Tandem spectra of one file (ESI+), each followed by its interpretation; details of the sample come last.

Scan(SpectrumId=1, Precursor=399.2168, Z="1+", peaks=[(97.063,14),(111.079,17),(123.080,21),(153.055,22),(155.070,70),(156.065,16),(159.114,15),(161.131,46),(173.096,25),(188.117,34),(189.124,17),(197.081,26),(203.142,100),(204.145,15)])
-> Ion formula C24H31O5+; adduct and structure open. Observed at 5.3 min.
Peak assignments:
  203.142: C14H19O+
  173.096: C12H13O+
  161.131: C12H17+
  155.070: C8H11O3+
  153.055: C8H9O3+
  111.079: C7H11O+

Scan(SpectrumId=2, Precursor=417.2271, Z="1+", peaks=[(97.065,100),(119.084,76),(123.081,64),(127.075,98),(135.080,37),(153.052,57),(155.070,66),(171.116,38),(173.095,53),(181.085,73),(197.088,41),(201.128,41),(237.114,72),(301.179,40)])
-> Likely formula C24H32O6 ([M+H]+, ion C24H33O6+). Observed at 4.4 min.
Peak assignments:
  301.179: C19H25O3+
  181.085: C10H13O3+
  173.095: C12H13O+
  171.116: C13H15+
  155.070: C8H11O3+
  135.080: C9H11O+
  127.075: C7H11O2+
  119.084: C9H11+
  97.065: C6H9O+
Ranked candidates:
  Verrucosidin, COc1c(C)c(C2(C)OC2C(C)=CC(C)=CC2(C)OC(C)C3(C)OC23)oc(=O)c1C as [M+H]+ (0.45)
  Penicyrone B, COc1c(C)c(C(C)(O)C=C(C)C(O)C(C)=CC2(C)OC(C)C3(C)OC23)oc(=O)c1C as [M+H-H2O]+ (0.06)
  COc1c(C)c(C(C)=CC(C)=CC(C)=CC2(C)OC(C)C3(CO)OC23)oc(=O)c1C as [M+H]+ (in silico) (0.05)
  other (0.44)

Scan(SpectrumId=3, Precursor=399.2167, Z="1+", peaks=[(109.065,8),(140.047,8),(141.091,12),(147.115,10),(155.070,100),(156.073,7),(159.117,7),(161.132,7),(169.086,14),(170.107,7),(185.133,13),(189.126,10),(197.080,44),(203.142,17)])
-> Ion formula C24H31O5+; adduct and structure open. Observed at 4.5 min.
Peak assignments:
  203.142: C14H19O+
  189.126: C13H17O+
  169.086: C9H13O3+
  161.132: C12H17+
  159.117: C12H15+
  155.070: C8H11O3+
  147.115: C11H15+
  141.091: C8H13O2+
  109.065: C7H9O+

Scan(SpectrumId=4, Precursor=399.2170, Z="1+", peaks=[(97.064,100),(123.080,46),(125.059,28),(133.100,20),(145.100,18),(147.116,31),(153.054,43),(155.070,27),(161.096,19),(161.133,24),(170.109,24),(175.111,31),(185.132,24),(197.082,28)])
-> Ion formula C24H31O5+; adduct and structure open. Observed at 4.9 min.
Peak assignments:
  185.132: C14H17+
  175.111: C12H15O+
  170.109: C13H14+•
  161.133: C12H17+
  161.096: C11H13O+
  155.070: C8H11O3+
  153.054: C8H9O3+
  147.116: C11H15+
  145.100: C11H13+
  133.100: C10H13+
  125.059: C7H9O2+
  97.064: C6H9O+

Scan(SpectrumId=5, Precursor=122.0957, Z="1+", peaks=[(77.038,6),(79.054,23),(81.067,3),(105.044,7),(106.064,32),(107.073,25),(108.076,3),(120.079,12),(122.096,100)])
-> Ion formula C8H12N+; adduct and structure open. Observed at 8.0 min.
Peak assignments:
  122.096: precursor
  107.073: C7H9N+•
  106.064: C7H8N+
  79.054: C6H7+
  77.038: C6H5+

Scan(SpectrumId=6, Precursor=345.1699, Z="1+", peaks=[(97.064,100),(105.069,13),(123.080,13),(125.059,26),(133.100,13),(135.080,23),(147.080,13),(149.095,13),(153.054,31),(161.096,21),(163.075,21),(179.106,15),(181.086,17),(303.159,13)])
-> Ion formula C20H25O5+; adduct and structure open. Observed at 4.9 min.
Peak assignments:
  303.159: C18H23O4+
  181.086: C10H13O3+
  179.106: C11H15O2+
  163.075: C10H11O2+
  161.096: C11H13O+
  153.054: C8H9O3+
  149.095: C10H13O+
  147.080: C10H11O+
  135.080: C9H11O+
  133.100: C10H13+
  125.059: C7H9O2+
  105.069: C8H9+
  97.064: C6H9O+

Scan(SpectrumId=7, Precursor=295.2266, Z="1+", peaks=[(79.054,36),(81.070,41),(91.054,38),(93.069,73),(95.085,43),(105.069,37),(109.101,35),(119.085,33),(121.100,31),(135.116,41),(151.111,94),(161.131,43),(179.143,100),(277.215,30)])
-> Ion formula C18H31O3+; adduct and structure open. Observed at 5.1 min.
Peak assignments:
  277.215: C18H29O2+
  179.143: C12H19O+
  161.131: C12H17+
  151.111: C10H15O+
  135.116: C10H15+
  121.100: C9H13+
  119.085: C9H11+
  109.101: C8H13+
  105.069: C8H9+
  95.085: C7H11+
  93.069: C7H9+
  91.054: C7H7+
  81.070: C6H9+
  79.054: C6H7+

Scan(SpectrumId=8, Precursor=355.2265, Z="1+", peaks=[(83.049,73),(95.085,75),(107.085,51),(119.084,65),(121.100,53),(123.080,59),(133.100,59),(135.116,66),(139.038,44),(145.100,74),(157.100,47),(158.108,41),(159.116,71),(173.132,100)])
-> Ion formula C23H31O3+; adduct and structure open. Observed at 5.7 min.
Peak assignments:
  173.132: C13H17+
  159.116: C12H15+
  158.108: C12H14+•
  157.100: C12H13+
  145.100: C11H13+
  139.038: C7H7O3+
  135.116: C10H15+
  133.100: C10H13+
  121.100: C9H13+
  119.084: C9H11+
  107.085: C8H11+
  95.085: C7H11+
  83.049: C5H7O+

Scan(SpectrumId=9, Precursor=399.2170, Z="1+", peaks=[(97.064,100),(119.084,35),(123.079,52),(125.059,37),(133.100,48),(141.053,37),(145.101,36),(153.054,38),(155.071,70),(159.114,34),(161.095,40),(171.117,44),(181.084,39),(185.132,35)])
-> Ion formula C24H31O5+; adduct and structure open. Observed at 4.9 min.
Peak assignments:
  185.132: C14H17+
  171.117: C13H15+
  161.095: C11H13O+
  155.071: C8H11O3+
  153.054: C8H9O3+
  145.101: C11H13+
  141.053: C7H9O3+
  133.100: C10H13+
  125.059: C7H9O2+
  119.084: C9H11+
  97.064: C6H9O+
Ranked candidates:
  Verrucosidin, COc1c(C)c(C2(C)OC2C(C)=CC(C)=CC2(C)OC(C)C3(C)OC23)oc(=O)c1C as [M+H-H2O]+ (0.13)
  Verrucosidinol, COc1c(C)c(C(C)(O)C(O)C(C)=CC(C)=CC2(C)OC(C)C3(C)OC23)oc(=O)c1C as [M+H-2H2O]+ (0.10)
  Penicyrone B, COc1c(C)c(C(C)(O)C=C(C)C(O)C(C)=CC2(C)OC(C)C3(C)OC23)oc(=O)c1C as [M+H-2H2O]+ (0.10)
  other (0.67)

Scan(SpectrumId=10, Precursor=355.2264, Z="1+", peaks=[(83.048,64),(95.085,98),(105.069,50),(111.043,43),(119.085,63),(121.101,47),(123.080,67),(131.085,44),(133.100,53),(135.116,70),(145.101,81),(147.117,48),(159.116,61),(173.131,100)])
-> Ion formula C23H31O3+; adduct and structure open. Observed at 5.7 min.
Peak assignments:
  173.131: C13H17+
  159.116: C12H15+
  147.117: C11H15+
  145.101: C11H13+
  135.116: C10H15+
  133.100: C10H13+
  131.085: C10H11+
  121.101: C9H13+
  119.085: C9H11+
  111.043: C6H7O2+
  105.069: C8H9+
  95.085: C7H11+
  83.048: C5H7O+

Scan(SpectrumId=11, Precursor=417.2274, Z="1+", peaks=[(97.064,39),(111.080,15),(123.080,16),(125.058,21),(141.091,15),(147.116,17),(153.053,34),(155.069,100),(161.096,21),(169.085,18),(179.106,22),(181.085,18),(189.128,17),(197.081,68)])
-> Likely formula C24H32O6 ([M+H]+, ion C24H33O6+). Observed at 4.2 min.
Peak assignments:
  181.085: C10H13O3+
  179.106: C11H15O2+
  169.085: C9H13O3+
  161.096: C11H13O+
  155.069: C8H11O3+
  153.053: C8H9O3+
  147.116: C11H15+
  141.091: C8H13O2+
  125.058: C7H9O2+
  111.080: C7H11O+
  97.064: C6H9O+
Ranked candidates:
  Penicyrone B, COc1c(C)c(C(C)(O)C=C(C)C(O)C(C)=CC2(C)OC(C)C3(C)OC23)oc(=O)c1C as [M+H-H2O]+ (0.11)
  Verrucosidin, COc1c(C)c(C2(C)OC2C(C)=CC(C)=CC2(C)OC(C)C3(C)OC23)oc(=O)c1C as [M+H]+ (0.11)
  Verrucosidinol, COc1c(C)c(C(C)(O)C(O)C(C)=CC(C)=CC2(C)OC(C)C3(C)OC23)oc(=O)c1C as [M+H-H2O]+ (0.05)
  other (0.73)

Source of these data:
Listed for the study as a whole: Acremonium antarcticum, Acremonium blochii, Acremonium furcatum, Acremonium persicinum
Mass spectrometer: impact HD
Study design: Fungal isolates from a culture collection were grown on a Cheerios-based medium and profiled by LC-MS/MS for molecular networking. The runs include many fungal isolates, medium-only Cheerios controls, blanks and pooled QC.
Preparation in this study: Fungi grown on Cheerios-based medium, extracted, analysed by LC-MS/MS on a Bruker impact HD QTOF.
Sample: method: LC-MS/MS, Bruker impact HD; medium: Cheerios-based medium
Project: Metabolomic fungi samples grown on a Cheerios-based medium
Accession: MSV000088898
